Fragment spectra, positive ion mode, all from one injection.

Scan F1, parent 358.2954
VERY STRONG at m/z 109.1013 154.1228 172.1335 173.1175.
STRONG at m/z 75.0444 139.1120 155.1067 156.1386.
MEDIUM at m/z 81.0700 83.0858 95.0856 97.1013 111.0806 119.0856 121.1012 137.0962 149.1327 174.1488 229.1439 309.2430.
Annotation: Composition C20H40NO4+; not identified further. Estimated probability 0.93. tR 10.5 min.
Fragment ions: 309.2430: C19H33O3+ (loss of CH7NO); 229.1439: C12H21O4+; 174.1488: C9H20NO2+; 173.1175: C9H17O3+; 172.1335: C9H18NO2+; 156.1386: C9H18NO+; 155.1067: C9H15O2+; 154.1228: C9H16NO+; 149.1327: C11H17+; 139.1120: C9H15O+; 137.0962: C9H13O+; 119.0856: C9H11+; 111.0806: C7H11O+; 109.1013: C8H13+; 97.1013: C7H13+; 95.0856: C7H11+; 83.0858: C6H11+; 81.0700: C6H9+; 75.0444: C3H7O2+

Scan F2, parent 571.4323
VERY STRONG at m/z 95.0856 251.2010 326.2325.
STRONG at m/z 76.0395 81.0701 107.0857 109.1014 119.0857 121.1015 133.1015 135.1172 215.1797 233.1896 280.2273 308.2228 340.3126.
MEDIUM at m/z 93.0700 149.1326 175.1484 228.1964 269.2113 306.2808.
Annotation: Likely formula C31H55NO7 ([M+NH4]+, ion C31H59N2O7+). Class: Carboxylic acids and derivatives. Estimated probability 0.98. tR 9.8 min.
Fragment ions: 326.2325: C18H32NO4+; 308.2228: C18H30NO3+; 280.2273: C17H30NO2+; 269.2113: C16H29O3+; 251.2010: C16H27O2+; 233.1896: C16H25O+; 228.1964: C13H26NO2+; 215.1797: C16H23+; 175.1484: C13H19+; 149.1326: C11H17+; 135.1172: C10H15+; 133.1015: C10H13+; 119.0857: C9H11+; 109.1014: C8H13+; 107.0857: C8H11+; 95.0856: C7H11+; 93.0700: C7H9+; 81.0701: C6H9+; 76.0395: C2H6NO2+

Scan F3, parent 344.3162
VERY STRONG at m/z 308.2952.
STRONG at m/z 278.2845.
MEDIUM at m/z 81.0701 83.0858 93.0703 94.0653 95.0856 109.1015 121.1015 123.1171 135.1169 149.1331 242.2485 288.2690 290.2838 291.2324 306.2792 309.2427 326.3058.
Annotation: Likely formula C20H41NO3 ([M+H]+, ion C20H42NO3+). Estimated probability 0.94. tR 9.9 min.
Fragment ions: 326.3058: C20H40NO2+ (loss of H2O); 308.2952: C20H38NO+ (loss of 2 H2O); 290.2838: C20H36N+ (loss of 3 H2O); 278.2845: C19H36N+ (loss of CH6O3); 242.2485: C15H32NO+; 149.1331: C11H17+; 135.1169: C10H15+; 123.1171: C9H15+; 109.1015: C8H13+; 95.0856: C7H11+; 94.0653: C6H8N+; 93.0703: C7H9+; 83.0858: C6H11+; 81.0701: C6H9+

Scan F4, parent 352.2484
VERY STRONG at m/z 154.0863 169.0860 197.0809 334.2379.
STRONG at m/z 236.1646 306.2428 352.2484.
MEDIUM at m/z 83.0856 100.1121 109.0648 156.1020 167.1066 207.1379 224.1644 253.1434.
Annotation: Likely formula C20H33NO4 ([M+H]+, ion C20H34NO4+). Estimated probability 0.85. tR 10.5 min.
Fragment ions: 352.2484: C20H34NO4+ precursor; 334.2379: C20H32NO3+ (loss of H2O); 306.2428: C19H32NO2+ (loss of CH2O2); 253.1434: C14H21O4+ (loss of C6H13N); 236.1646: C14H22NO2+; 224.1644: C13H22NO2+; 207.1379: C13H19O2+; 197.0809: C10H13O4+; 169.0860: C9H13O3+; 167.1066: C10H15O2+; 156.1020: C8H14NO2+; 154.0863: C8H12NO2+; 109.0648: C7H9O+; 100.1121: C6H14N+; 83.0856: C6H11+

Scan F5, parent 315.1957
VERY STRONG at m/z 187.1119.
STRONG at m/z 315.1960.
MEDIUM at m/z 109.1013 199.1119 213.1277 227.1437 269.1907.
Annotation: [M+H]+ of 1,4a-dimethyl-9-oxo-7-propan-2-yl-3,4,10,10a-tetrahydro-2H-phenanthrene-1-carboxylic acid (C20H26O3); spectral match. CC(C)c1ccc2c(c1)C(=O)CC1C(C)(C(=O)O)CCCC21C. tR 10.2 min.
Fragment ions: 315.1960: C20H27O3+ precursor; 269.1907: C19H25O+ (loss of CH2O2); 227.1437: C16H19O+ (loss of C4H8O2); 213.1277: C15H17O+; 199.1119: C14H15O+; 187.1119: C13H15O+

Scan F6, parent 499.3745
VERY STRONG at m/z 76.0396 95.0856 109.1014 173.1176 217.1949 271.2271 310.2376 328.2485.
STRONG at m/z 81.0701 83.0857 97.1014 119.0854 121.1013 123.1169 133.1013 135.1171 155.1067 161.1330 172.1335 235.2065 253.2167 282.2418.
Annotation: Composition C27H51N2O6+; not identified further. Estimated probability 0.98. tR 10.1 min.
Fragment ions: 328.2485: C18H34NO4+; 310.2376: C18H32NO3+; 271.2271: C16H31O3+; 253.2167: C16H29O2+; 235.2065: C16H27O+; 217.1949: C16H25+; 173.1176: C9H17O3+; 172.1335: C9H18NO2+; 161.1330: C12H17+; 155.1067: C9H15O2+; 135.1171: C10H15+; 133.1013: C10H13+; 123.1169: C9H15+; 119.0854: C9H11+; 109.1014: C8H13+; 97.1014: C7H13+; 95.0856: C7H11+; 83.0857: C6H11+; 81.0701: C6H9+; 76.0396: C2H6NO2+

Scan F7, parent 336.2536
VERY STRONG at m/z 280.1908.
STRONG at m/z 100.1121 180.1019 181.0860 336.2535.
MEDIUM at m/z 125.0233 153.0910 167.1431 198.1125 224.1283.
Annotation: Likely formula C20H33NO3 ([M+H]+, ion C20H34NO3+). Estimated probability 0.97. tR 10.2 min.
Fragment ions: 336.2535: C20H34NO3+ precursor; 280.1908: C16H26NO3+ (loss of C4H8); 224.1283: C12H18NO3+; 198.1125: C10H16NO3+; 181.0860: C10H13O3+; 180.1019: C10H14NO2+; 167.1431: C11H19O+; 153.0910: C9H13O2+; 125.0233: C6H5O3+; 100.1121: C6H14N+

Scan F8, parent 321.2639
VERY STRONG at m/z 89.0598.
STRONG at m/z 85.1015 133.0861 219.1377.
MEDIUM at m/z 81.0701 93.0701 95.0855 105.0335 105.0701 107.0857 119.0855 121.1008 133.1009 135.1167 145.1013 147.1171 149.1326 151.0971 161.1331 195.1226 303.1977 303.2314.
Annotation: Likely formula C17H36O5 ([M+H]+, ion C17H37O5+). Class: Organooxygen compounds. Estimated probability 0.95. tR 10.1 min.
Fragment ions: 195.1226: C8H19O5+; 161.1331: C12H17+; 151.0971: C6H15O4+; 149.1326: C11H17+; 147.1171: C11H15+; 145.1013: C11H13+; 135.1167: C10H15+; 133.1009: C10H13+; 119.0855: C9H11+; 107.0857: C8H11+; 105.0701: C8H9+; 95.0855: C7H11+; 93.0701: C7H9+; 85.1015: C6H13+; 81.0701: C6H9+
Candidates for C17H36O5 [M+H]+, with the chance of each: 2-[2-[2-(2-nonoxyethoxy)ethoxy]ethoxy]ethanol, CCCCCCCCCOCCOCCOCCOCCO 0.19; other 0.81

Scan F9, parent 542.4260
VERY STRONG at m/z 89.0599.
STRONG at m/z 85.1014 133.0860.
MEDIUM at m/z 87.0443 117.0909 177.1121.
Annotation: Likely formula C27H56O9 ([M+NH4]+, ion C27H60NO9+). Class: Organooxygen compounds. Estimated probability 0.96. tR 10.6 min.
Fragment ions: 177.1121: C8H17O4+; 133.0860: C6H13O3+; 117.0909: C6H13O2+; 89.0599: C4H9O2+; 87.0443: C4H7O2+; 85.1014: C6H13+

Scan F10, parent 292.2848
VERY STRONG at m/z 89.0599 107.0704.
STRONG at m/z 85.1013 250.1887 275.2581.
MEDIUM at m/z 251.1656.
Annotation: Composition C16H38NO3+; not identified further. Class: Organooxygen compounds. Estimated probability 0.99. tR 10.3 min.
Fragment ions: 275.2581: C16H35O3+ (loss of NH3); 107.0704: C4H11O3+; 85.1013: C6H13+
Candidates for C16H34O3 [M+NH4]+, with the chance of each: 2-(2-dodecoxyethoxy)ethanol, CCCCCCCCCCCCOCCOCCO 0.32; 2-[2-(10-methylundecoxy)ethoxy]ethanol, CC(C)CCCCCCCCCOCCOCCO 0.04; 2-[2-(9-methylundecoxy)ethoxy]ethanol, CCC(C)CCCCCCCCOCCOCCO 0.03; other 0.61

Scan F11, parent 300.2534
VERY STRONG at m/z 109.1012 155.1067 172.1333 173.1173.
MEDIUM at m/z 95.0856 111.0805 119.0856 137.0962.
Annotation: Composition C17H34NO3+; not identified further. Estimated probability 0.97. tR 10.2 min.
Fragment ions: 173.1173: C9H17O3+; 172.1333: C9H18NO2+; 155.1067: C9H15O2+; 137.0962: C9H13O+; 119.0856: C9H11+; 111.0805: C7H11O+; 109.1012: C8H13+; 95.0856: C7H11+

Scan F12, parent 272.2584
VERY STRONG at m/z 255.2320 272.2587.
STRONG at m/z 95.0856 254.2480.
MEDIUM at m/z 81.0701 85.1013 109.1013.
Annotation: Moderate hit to Myristoyl Ethanolamide, CCCCCCCCCCCCCC(=O)NCCO; C16H33NO2 as [M+H]+. The formula is firmer than the structure. Chain, branch and double-bond positions are not determined. tR 10.5 min.
Fragment ions: 272.2587: C16H34NO2+ precursor; 255.2320: C16H31O2+ (loss of NH3); 254.2480: C16H32NO+ (loss of H2O); 109.1013: C8H13+; 95.0856: C7H11+; 85.1013: C6H13+; 81.0701: C6H9+

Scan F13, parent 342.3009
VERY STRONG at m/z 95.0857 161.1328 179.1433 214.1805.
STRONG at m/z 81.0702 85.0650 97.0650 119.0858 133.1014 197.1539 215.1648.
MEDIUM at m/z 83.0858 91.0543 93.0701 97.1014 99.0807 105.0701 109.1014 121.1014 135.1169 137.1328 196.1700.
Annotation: Composition C20H40NO3+; not identified further. Estimated probability 0.91. tR 10.9 min.
Fragment ions: 215.1648: C12H23O3+; 214.1805: C12H24NO2+; 197.1539: C12H21O2+; 196.1700: C12H22NO+; 179.1433: C12H19O+; 161.1328: C12H17+; 137.1328: C10H17+; 135.1169: C10H15+; 133.1014: C10H13+; 119.0858: C9H11+; 109.1014: C8H13+; 105.0701: C8H9+; 99.0807: C6H11O+; 97.1014: C7H13+; 97.0650: C6H9O+; 95.0857: C7H11+; 93.0701: C7H9+; 91.0543: C7H7+; 85.0650: C5H9O+; 83.0858: C6H11+; 81.0702: C6H9+

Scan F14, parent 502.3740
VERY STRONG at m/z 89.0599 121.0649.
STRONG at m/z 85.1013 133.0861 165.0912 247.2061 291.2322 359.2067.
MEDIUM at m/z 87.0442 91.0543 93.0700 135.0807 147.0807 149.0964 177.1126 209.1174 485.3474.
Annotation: Composition C27H52NO7+; not identified further. Class: Benzene and substituted derivatives. Estimated probability 1.00. tR 10.7 min.
Fragment ions: 485.3474: C27H49O7+ (loss of NH3); 359.2067: C18H31O7+; 247.2061: C17H27O+; 209.1174: C12H17O3+; 165.0912: C10H13O2+; 149.0964: C10H13O+; 147.0807: C10H11O+; 135.0807: C9H11O+; 121.0649: C8H9O+; 93.0700: C7H9+; 91.0543: C7H7+; 87.0442: C4H7O2+; 85.1013: C6H13+

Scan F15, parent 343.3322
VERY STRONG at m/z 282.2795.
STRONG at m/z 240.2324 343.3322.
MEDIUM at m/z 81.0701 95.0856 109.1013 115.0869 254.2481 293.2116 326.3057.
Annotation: Likely formula C20H42N2O2 ([M+H]+, ion C20H43N2O2+). Estimated probability 0.96. tR 10.2 min.
Fragment ions: 343.3322: C20H43N2O2+ precursor; 326.3057: C20H40NO2+ (loss of NH3); 282.2795: C18H36NO+ (loss of C2H7NO); 254.2481: C16H32NO+ (loss of C4H11NO); 240.2324: C15H30NO+; 115.0869: C5H11N2O+; 109.1013: C8H13+; 95.0856: C7H11+; 81.0701: C6H9+

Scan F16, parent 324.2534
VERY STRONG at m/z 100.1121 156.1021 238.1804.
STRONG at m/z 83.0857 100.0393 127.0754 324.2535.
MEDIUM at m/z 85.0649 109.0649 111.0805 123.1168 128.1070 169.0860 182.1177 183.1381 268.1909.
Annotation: Likely formula C19H33NO3 ([M+H]+, ion C19H34NO3+). Estimated probability 0.95. tR 10.6 min.
Fragment ions: 324.2535: C19H34NO3+ precursor; 268.1909: C15H26NO3+ (loss of C4H8); 238.1804: C14H24NO2+ (loss of C5H10O); 183.1381: C11H19O2+; 182.1177: C10H16NO2+; 169.0860: C9H13O3+; 156.1021: C8H14NO2+; 128.1070: C7H14NO+; 127.0754: C7H11O2+; 123.1168: C9H15+; 111.0805: C7H11O+; 109.0649: C7H9O+; 100.1121: C6H14N+; 100.0393: C4H6NO2+; 85.0649: C5H9O+; 83.0857: C6H11+

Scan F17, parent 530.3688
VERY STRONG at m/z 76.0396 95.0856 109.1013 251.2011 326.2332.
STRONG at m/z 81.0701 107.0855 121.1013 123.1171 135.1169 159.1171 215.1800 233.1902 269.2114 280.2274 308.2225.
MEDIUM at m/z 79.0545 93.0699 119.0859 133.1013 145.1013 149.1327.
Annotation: Likely formula C28H51NO8 ([M+H]+, ion C28H52NO8+). Class: Carboxylic acids and derivatives. Estimated probability 0.97. tR 9.8 min.
Fragment ions: 326.2332: C18H32NO4+; 308.2225: C18H30NO3+; 280.2274: C17H30NO2+; 269.2114: C16H29O3+; 251.2011: C16H27O2+; 233.1902: C16H25O+; 215.1800: C16H23+; 159.1171: C12H15+; 149.1327: C11H17+; 145.1013: C11H13+; 135.1169: C10H15+; 133.1013: C10H13+; 123.1171: C9H15+; 119.0859: C9H11+; 109.1013: C8H13+; 107.0855: C8H11+; 95.0856: C7H11+; 93.0699: C7H9+; 81.0701: C6H9+; 79.0545: C6H7+; 76.0396: C2H6NO2+

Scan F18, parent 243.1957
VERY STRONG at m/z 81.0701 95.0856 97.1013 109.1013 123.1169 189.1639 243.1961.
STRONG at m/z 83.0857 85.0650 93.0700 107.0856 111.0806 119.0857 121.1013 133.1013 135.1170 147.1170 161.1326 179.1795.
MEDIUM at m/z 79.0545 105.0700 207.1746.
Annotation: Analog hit: Brassylic acid | O=C(O)CCCCCCCCCCCC(=O)O | [M+H-H2O]+ | delta +16.0313 | +CH4. That gives C14H27O3+. The scaffold is a hypothesis. tR 9.7 min.
Fragment ions: 243.1961: C14H27O3+ precursor; 207.1746: C14H23O+ (loss of 2 H2O); 189.1639: C14H21+ (loss of 3 H2O); 179.1795: C13H23+ (loss of CH2O2 + H2O); 161.1326: C12H17+ (loss of C2H10O3); 147.1170: C11H15+ (loss of C3H12O3); 133.1013: C10H13+; 123.1169: C9H15+; 119.0857: C9H11+; 111.0806: C7H11O+; 109.1013: C8H13+; 107.0856: C8H11+; 105.0700: C8H9+; 97.1013: C7H13+; 95.0856: C7H11+; 93.0700: C7H9+; 85.0650: C5H9O+; 83.0857: C6H11+; 81.0701: C6H9+; 79.0545: C6H7+

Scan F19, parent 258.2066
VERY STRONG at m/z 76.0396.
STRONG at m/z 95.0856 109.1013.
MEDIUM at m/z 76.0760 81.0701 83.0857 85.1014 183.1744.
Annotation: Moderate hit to N-Lauroylglycine, CCCCCCCCCCCC(=O)NCC(=O)O; C14H27NO3 as [M+H]+. The formula is firmer than the structure. The spectrum does not place double bonds or branches. Class: Carboxylic acids and derivatives. tR 9.9 min.
Fragment ions: 183.1744: C12H23O+ (loss of C2H5NO2); 109.1013: C8H13+; 95.0856: C7H11+; 85.1014: C6H13+; 83.0857: C6H11+; 81.0701: C6H9+; 76.0396: C2H6NO2+

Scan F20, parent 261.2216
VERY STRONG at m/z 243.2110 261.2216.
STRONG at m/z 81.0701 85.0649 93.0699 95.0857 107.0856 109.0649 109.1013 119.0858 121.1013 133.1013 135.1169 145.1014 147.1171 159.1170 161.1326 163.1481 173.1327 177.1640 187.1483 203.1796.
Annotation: Composition C18H29O+; not identified further. Estimated probability 1.00. tR 10.1 min.
Fragment ions: 261.2216: C18H29O+ precursor; 243.2110: C18H27+ (loss of H2O); 203.1796: C15H23+ (loss of C3H6O); 187.1483: C14H19+ (loss of C4H10O); 177.1640: C13H21+ (loss of C5H8O); 173.1327: C13H17+ (loss of C5H12O); 163.1481: C12H19+ (loss of C6H10O); 161.1326: C12H17+; 159.1170: C12H15+; 147.1171: C11H15+; 145.1014: C11H13+; 135.1169: C10H15+; 133.1013: C10H13+; 119.0858: C9H11+; 109.1013: C8H13+; 109.0649: C7H9O+; 107.0856: C8H11+; 95.0857: C7H11+; 93.0699: C7H9+; 85.0649: C5H9O+; 81.0701: C6H9+

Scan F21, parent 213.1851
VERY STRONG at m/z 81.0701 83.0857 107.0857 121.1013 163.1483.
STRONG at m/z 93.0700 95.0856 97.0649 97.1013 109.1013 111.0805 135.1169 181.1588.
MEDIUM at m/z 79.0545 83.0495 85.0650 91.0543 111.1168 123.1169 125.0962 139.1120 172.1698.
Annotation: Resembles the [M+H-H2O]+ spectrum of 3-hydroxylauric acid (CCCCCCCCCC(O)CC(=O)O, m/z 199.1693); the precursor differs by +CH2. Ion formula C13H25O2+. Likely change: one more CH2 (methylated form or homolog). tR 10.1 min.
Fragment ions: 181.1588: C12H21O+ (loss of CH4O); 163.1483: C12H19+ (loss of CH6O2); 139.1120: C9H15O+ (loss of C4H10O); 135.1169: C10H15+ (loss of C3H10O2); 125.0962: C8H13O+ (loss of C5H12O); 123.1169: C9H15+ (loss of C4H10O2); 111.1168: C8H15+; 111.0805: C7H11O+; 109.1013: C8H13+; 107.0857: C8H11+; 97.1013: C7H13+; 97.0649: C6H9O+; 95.0856: C7H11+; 93.0700: C7H9+; 85.0650: C5H9O+; 83.0857: C6H11+; 83.0495: C5H7O+; 81.0701: C6H9+; 79.0545: C6H7+

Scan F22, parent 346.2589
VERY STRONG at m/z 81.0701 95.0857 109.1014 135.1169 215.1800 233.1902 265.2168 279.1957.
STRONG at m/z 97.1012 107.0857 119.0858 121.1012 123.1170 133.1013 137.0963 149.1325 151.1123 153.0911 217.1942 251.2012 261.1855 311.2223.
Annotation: Likely formula C18H32O5 ([M+NH4]+, ion C18H36NO5+). Estimated probability 0.97. tR 9.9 min.
Fragment ions: 311.2223: C18H31O4+ (loss of H2O + NH3); 279.1957: C17H27O3+ (loss of CH9NO2); 265.2168: C17H29O2+ (loss of CH7NO3); 261.1855: C17H25O2+ (loss of CH11NO3); 251.2012: C16H27O2+ (loss of C2H9NO3); 233.1902: C16H25O+; 215.1800: C16H23+; 153.0911: C9H13O2+; 151.1123: C10H15O+; 149.1325: C11H17+; 137.0963: C9H13O+; 135.1169: C10H15+; 133.1013: C10H13+; 123.1170: C9H15+; 119.0858: C9H11+; 109.1014: C8H13+; 107.0857: C8H11+; 97.1012: C7H13+; 95.0857: C7H11+; 81.0701: C6H9+

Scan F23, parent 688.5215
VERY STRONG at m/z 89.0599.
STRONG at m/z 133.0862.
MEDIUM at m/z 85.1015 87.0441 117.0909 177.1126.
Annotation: Likely formula C34H70O12 ([M+NH4]+, ion C34H74NO12+). Class: Organooxygen compounds. Estimated probability 0.98. tR 10.8 min.
Fragment ions: 177.1126: C8H17O4+; 133.0862: C6H13O3+; 117.0909: C6H13O2+; 89.0599: C4H9O2+; 87.0441: C4H7O2+; 85.1015: C6H13+
Candidates for C34H70O12 [M+NH4]+, with the chance of each: CCCCCCCCCCCCOCCOCCOCCOCCOCCOCCOCCOCCOCCOCCOCCO 0.46; CCCCCCCCCCOCC(C)OCC(C)OCCOCCOCCOCCOCCOCCOCCOCCOCCO (in silico) 0.06; other 0.48

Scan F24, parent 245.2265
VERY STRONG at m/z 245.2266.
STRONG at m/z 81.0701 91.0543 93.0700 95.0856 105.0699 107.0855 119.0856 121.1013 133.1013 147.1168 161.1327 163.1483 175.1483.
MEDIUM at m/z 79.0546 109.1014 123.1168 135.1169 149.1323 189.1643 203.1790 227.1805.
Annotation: Composition C18H29+; not identified further. Estimated probability 1.00. tR 10.7 min.
Fragment ions: 245.2266: C18H29+ precursor; 203.1790: C15H23+ (loss of C3H6); 189.1643: C14H21+ (loss of C4H8); 175.1483: C13H19+ (loss of C5H10); 163.1483: C12H19+ (loss of C6H10); 161.1327: C12H17+ (loss of C6H12); 149.1323: C11H17+ (loss of C7H12); 147.1168: C11H15+ (loss of C7H14); 135.1169: C10H15+; 133.1013: C10H13+; 123.1168: C9H15+; 119.0856: C9H11+; 109.1014: C8H13+; 107.0855: C8H11+; 105.0699: C8H9+; 95.0856: C7H11+; 93.0700: C7H9+; 91.0543: C7H7+; 81.0701: C6H9+; 79.0546: C6H7+

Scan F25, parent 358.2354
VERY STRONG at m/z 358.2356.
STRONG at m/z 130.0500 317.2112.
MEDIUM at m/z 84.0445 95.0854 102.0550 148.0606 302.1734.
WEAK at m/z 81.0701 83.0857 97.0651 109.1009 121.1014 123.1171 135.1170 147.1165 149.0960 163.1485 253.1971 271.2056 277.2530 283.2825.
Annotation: Likely formula C20H33NO3 ([M+Na]+, ion C20H33NNaO3+). Another ion of the same compound would help confirm this. Estimated probability 0.90. tR 10.2 min.
Fragment ions: 358.2356: C20H33NNaO3+ precursor; 317.2112: C20H29O3+ (loss of H4NNa); 302.1734: C16H25NNaO3+ (loss of C4H8); 277.2530: C19H33O+ (loss of CNNaO2); 271.2056: C19H27O+ (loss of CH6NNaO2); 163.1485: C12H19+; 149.0960: C10H13O+; 147.1165: C11H15+; 135.1170: C10H15+; 130.0500: C5H8NO3+; 123.1171: C9H15+; 109.1009: C8H13+; 102.0550: C4H8NO2+; 97.0651: C6H9O+; 95.0854: C7H11+; 84.0445: C4H6NO+; 83.0857: C6H11+; 81.0701: C6H9+

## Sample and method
Source given for the study: environmental samples
Acquired on: Q Exactive
Material: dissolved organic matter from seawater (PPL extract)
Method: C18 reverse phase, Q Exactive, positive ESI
Extract: solid phase extraction (PPL), methanol
Dataset: Lab ETNP 2017 and 2018
